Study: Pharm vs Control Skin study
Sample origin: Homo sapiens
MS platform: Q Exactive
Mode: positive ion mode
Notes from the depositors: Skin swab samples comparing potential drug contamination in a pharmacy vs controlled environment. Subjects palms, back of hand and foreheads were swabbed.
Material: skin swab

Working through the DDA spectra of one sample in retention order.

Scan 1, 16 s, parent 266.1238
# ++ (4–15 %)
73.0288 [C3H5O2+ loss of C7H15NO5] 85.0285 [C4H5O2+ loss of C6H15NO5] 86.0602 [C4H8NO+ loss of C6H12O6] 87.0442 [C4H7O2+ loss of C6H13NO5] 97.0285 [C5H5O2+ loss of C5H15NO5] 158.9967 182.0813 [C9H12NO3+ loss of CH8O4] 191.0387 200.0443 266.1238 [precursor]
# +++ (15–50 %)
98.0601 [C5H8NO+ loss of C5H12O6] 116.0707 [C5H10NO2+ loss of C5H10O5] 230.1025 [C10H16NO5+ loss of 2 H2O]
# ++++ (> 50 %)
248.1132 [C10H18NO6+ loss of H2O]
-> Ion C10H20NO7+, likely [M+H]+ of C10H19NO7; structure open. Likely class: Carboxylic acids and derivatives.
Possible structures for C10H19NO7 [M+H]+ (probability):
  1-[(3-carboxypropyl)amino]-1-deoxy-fructofuranose, O=C(O)CCCNCC1(O)OC(CO)C(O)C1O: 0.30
  O=C(O)CCCNCC1(O)OCC(O)C(O)C1O: 0.09
  O=C(O)CCCNC1C(O)OC(CO)C(O)C1O: 0.06
  O=C(O)CCCNCC(=O)C(O)C(O)C(O)CO: 0.04
  O=C(O)CCCNCC1OC(O)(CO)C(O)C1O: 0.03
  other: 0.48

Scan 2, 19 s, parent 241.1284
# + (≤ 4 %)
83.0492
# ++ (4–15 %)
84.0447 87.0441 [C4H7O2+ loss of C5H14O5] 93.0548 [C3H9O3+ loss of C6H12O4] 99.0441 [C5H7O2+ loss of C4H14O5] 101.0598 [C5H9O2+ loss of C4H12O5] 130.0504 191.0386 200.0434 241.1286 [precursor]
# +++ (15–50 %)
131.0705 [C6H11O3+ loss of C3H10O4] 149.0811 [C6H13O4+ loss of C3H8O3]
# ++++ (> 50 %)
57.0340 [C3H5O+ loss of C6H16O6] 75.0444 [C3H7O2+ loss of C6H14O5]
-> Ion C9H21O7+, likely [M+H]+ of C9H20O7; structure open. Likely class: Glycerolipids.
Possible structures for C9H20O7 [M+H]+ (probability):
  OCC(O)COCC(O)COCC(O)CO: 0.24
  OCC(O)COCC(CO)OCC(O)CO: 0.05
  OCC(O)COCC(O)COC(CO)CO: 0.05
  OCC(CO)OCC(O)COC(CO)CO: 0.04
  OCC(CO)OCC(CO)OC(CO)CO: 0.03
  other: 0.59

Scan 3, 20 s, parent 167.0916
# ++ (4–15 %)
84.0448 85.0653 [C5H9O+ loss of CH6O4] 87.0447 [C4H7O2+ loss of C2H8O3] 107.0495 107.0858 121.1013 149.0606
# +++ (15–50 %)
79.0547 84.9599 121.0653 139.0984
# ++++ (> 50 %)
57.0341 [C3H5O+ loss of C3H10O4] 75.0444 [C3H7O2+ loss of C3H8O3] 167.0920 [precursor]
-> Ion C6H15O5+, likely [M+H]+ of C6H14O5; structure open.
Possible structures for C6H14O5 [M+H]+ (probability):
  Diglycerol, OCC(O)COCC(O)CO: 0.23
  other: 0.77
